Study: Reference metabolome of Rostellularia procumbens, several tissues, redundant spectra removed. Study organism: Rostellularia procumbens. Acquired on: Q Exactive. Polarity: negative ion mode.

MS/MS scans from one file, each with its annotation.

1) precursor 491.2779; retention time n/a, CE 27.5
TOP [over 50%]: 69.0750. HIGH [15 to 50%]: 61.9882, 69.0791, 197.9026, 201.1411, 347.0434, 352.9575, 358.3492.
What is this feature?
No confident match or formula.

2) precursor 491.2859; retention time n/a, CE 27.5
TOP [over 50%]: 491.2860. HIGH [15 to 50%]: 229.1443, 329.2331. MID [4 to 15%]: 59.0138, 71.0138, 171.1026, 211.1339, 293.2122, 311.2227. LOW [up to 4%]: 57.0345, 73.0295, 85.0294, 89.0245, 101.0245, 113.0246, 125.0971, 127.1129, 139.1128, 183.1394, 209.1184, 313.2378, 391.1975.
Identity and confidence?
C24H43O10-; most likely C24H44O10 as [M-H]-. No structure assigned.
Fragment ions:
- m/z 59.0138 C2H3O2-
- m/z 71.0138 C3H3O2-
- m/z 73.0295 C3H5O2-
- m/z 85.0294 C4H5O2-
- m/z 89.0245 C3H5O3-
- m/z 101.0245 C4H5O3-
- m/z 125.0971 C8H13O-
- m/z 127.1129 C8H15O-
- m/z 139.1128 C9H15O-
- m/z 171.1026 C9H15O3-
- m/z 183.1394 C11H19O2-
- m/z 209.1184 C12H17O3-
- m/z 211.1339 C12H19O3-
- m/z 229.1443 C12H21O4-
- m/z 293.2122 C18H29O3-
- m/z 311.2227 C18H31O4-
- m/z 313.2378 C18H33O4-
- m/z 329.2331 C18H33O5-
- m/z 391.1975 C18H31O9-
- m/z 491.2860 C24H43O10- (precursor)
Candidates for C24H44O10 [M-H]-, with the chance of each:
- CCCCCC(O)C(C=CC(O)CCCCCCCC(=O)O)OC1OC(CO)C(O)C(O)C1O (in silico) 0.11
- not listed 0.89

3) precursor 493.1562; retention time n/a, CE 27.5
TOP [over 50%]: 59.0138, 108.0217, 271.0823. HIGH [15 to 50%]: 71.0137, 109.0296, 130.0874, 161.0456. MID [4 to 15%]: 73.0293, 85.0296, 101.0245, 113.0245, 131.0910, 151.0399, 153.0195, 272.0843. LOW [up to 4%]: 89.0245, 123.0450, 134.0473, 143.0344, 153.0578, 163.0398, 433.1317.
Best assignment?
C20H29O14-; most likely C18H26O12 as [M+CH3COO]-. No structure assigned. Likely class: Organooxygen compounds.
Fragment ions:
- m/z 59.0138 C2H3O2-
- m/z 71.0137 C3H3O2-
- m/z 73.0293 C3H5O2-
- m/z 85.0296 C4H5O2-
- m/z 101.0245 C4H5O3-
- m/z 108.0217 C6H4O2-•
- m/z 109.0296 C6H5O2-
- m/z 113.0245 C5H5O3-
- m/z 151.0399 C8H7O3-
- m/z 153.0195 C7H5O4-
- m/z 161.0456 C6H9O5-
- m/z 271.0823 C12H15O7-
Candidates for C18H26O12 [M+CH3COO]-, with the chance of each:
- OCC1OC(Oc2ccc(OC3OC(CO)C(O)C(O)C3O)cc2)C(O)C(O)C1O (in silico) 0.13
- OCC1OC(OC2C(O)C(CO)OC(Oc3ccc(O)cc3)C2O)C(O)C(O)C1O 0.05
- OCC1OC(OC2C(Oc3ccc(O)cc3)OC(CO)C(O)C2O)C(O)C(O)C1O 0.05
- not listed 0.77

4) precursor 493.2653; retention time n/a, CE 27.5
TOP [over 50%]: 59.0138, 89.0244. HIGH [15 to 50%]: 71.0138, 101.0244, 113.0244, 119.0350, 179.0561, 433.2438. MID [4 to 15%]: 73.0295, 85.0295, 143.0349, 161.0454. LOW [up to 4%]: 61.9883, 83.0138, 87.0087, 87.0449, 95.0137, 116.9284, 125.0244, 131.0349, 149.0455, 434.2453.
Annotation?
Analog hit: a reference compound | CC(C)CCC1(O)C(=O)C(C)(C)C(OC2OC(CO)C(O)C(O)C2O)C(C)(C)C1O | [M+HCOO]- | delta +14.0157 | +CH2. Ion C23H41O11-, neutral C22H40O9. Most simply one more CH2 (methylated form or homolog), position undetermined. Treat the relationship as a lead only.
Fragment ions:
- m/z 59.0138 C2H3O2-
- m/z 71.0138 C3H3O2-
- m/z 73.0295 C3H5O2-
- m/z 83.0138 C4H3O2-
- m/z 85.0295 C4H5O2-
- m/z 87.0087 C3H3O3-
- m/z 87.0449 C4H7O2-
- m/z 89.0244 C3H5O3-
- m/z 95.0137 C5H3O2-
- m/z 101.0244 C4H5O3-
- m/z 113.0244 C5H5O3-
- m/z 119.0350 C4H7O4-
- m/z 125.0244 C6H5O3-
- m/z 131.0349 C5H7O4-
- m/z 143.0349 C6H7O4-
- m/z 149.0455 C5H9O5-
- m/z 161.0454 C6H9O5-
- m/z 179.0561 C6H11O6-
- m/z 433.2438 C21H37O9- (loss of C2H4O2)

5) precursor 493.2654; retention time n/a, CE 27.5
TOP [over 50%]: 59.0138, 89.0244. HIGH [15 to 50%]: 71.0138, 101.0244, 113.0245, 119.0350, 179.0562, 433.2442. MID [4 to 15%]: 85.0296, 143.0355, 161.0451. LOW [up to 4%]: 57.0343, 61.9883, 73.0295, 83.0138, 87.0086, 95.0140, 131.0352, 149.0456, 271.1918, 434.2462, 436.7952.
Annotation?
Composition C23H41O11-; not identified further.
Fragment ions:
- m/z 59.0138 C2H3O2-
- m/z 71.0138 C3H3O2-
- m/z 85.0296 C4H5O2-
- m/z 89.0244 C3H5O3-
- m/z 101.0244 C4H5O3-
- m/z 113.0245 C5H5O3-
- m/z 119.0350 C4H7O4-
- m/z 143.0355 C6H7O4-
- m/z 161.0451 C6H9O5-
- m/z 179.0562 C6H11O6-
- m/z 433.2442 C21H37O9- (loss of C2H4O2)

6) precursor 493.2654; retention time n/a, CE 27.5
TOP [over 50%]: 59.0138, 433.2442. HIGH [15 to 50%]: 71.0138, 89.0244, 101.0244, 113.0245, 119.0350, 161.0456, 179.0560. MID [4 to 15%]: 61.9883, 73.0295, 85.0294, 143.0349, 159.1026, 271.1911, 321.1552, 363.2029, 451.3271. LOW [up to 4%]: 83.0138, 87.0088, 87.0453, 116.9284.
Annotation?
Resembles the [M+HCOO]- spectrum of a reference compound (CC(C)CCC1(O)C(=O)C(C)(C)C(OC2OC(CO)C(O)C(O)C2O)C(C)(C)C1O, m/z 479.2498); the precursor differs by +CH2. Likely C22H40O9, observed as [M+HCOO]-. Most simply one more CH2 (methylated form or homolog), position undetermined. Treat the relationship as a lead only.
Fragment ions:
- m/z 59.0138 C2H3O2-
- m/z 71.0138 C3H3O2-
- m/z 73.0295 C3H5O2-
- m/z 83.0138 C4H3O2-
- m/z 85.0294 C4H5O2-
- m/z 87.0088 C3H3O3-
- m/z 87.0453 C4H7O2-
- m/z 89.0244 C3H5O3-
- m/z 101.0244 C4H5O3-
- m/z 113.0245 C5H5O3-
- m/z 119.0350 C4H7O4-
- m/z 143.0349 C6H7O4-
- m/z 161.0456 C6H9O5-
- m/z 179.0560 C6H11O6-
- m/z 271.1911 C15H27O4-
- m/z 433.2442 C21H37O9- (loss of C2H4O2)

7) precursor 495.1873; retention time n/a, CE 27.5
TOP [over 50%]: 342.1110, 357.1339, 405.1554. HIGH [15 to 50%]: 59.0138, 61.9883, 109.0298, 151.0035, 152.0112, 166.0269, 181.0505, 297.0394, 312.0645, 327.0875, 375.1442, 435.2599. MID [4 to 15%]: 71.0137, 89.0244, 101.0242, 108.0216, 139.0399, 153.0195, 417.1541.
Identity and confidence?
Composition C24H31O11-; not identified further.
Fragment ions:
- m/z 59.0138 C2H3O2-
- m/z 71.0137 C3H3O2-
- m/z 89.0244 C3H5O3-
- m/z 101.0242 C4H5O3-
- m/z 108.0216 C6H4O2-•
- m/z 109.0298 C6H5O2-
- m/z 139.0399 C7H7O3-
- m/z 152.0112 C7H4O4-•
- m/z 153.0195 C7H5O4-
- m/z 166.0269 C8H6O4-•
- m/z 181.0505 C9H9O4-
- m/z 342.1110 C19H18O6-•
- m/z 357.1339 C20H21O6-
- m/z 405.1554 C21H25O8- (loss of C3H6O3)

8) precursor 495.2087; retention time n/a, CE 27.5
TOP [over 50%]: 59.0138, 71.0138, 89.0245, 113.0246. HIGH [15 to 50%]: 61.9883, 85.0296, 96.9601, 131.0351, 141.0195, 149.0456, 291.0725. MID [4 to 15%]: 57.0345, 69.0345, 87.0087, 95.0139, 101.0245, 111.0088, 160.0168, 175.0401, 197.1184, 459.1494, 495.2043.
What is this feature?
Tentative composition C21H35O13-.
Fragment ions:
- m/z 57.0345 C3H5O-
- m/z 59.0138 C2H3O2-
- m/z 69.0345 C4H5O-
- m/z 71.0138 C3H3O2-
- m/z 85.0296 C4H5O2-
- m/z 87.0087 C3H3O3-
- m/z 89.0245 C3H5O3-
- m/z 95.0139 C5H3O2-
- m/z 101.0245 C4H5O3-
- m/z 111.0088 C5H3O3-
- m/z 113.0246 C5H5O3-
- m/z 131.0351 C5H7O4-
- m/z 141.0195 C6H5O4-
- m/z 149.0456 C5H9O5-
- m/z 175.0401 C10H7O3-
- m/z 197.1184 C11H17O3-
- m/z 291.0725 C11H15O9-
- m/z 495.2043 C21H35O13- (precursor)
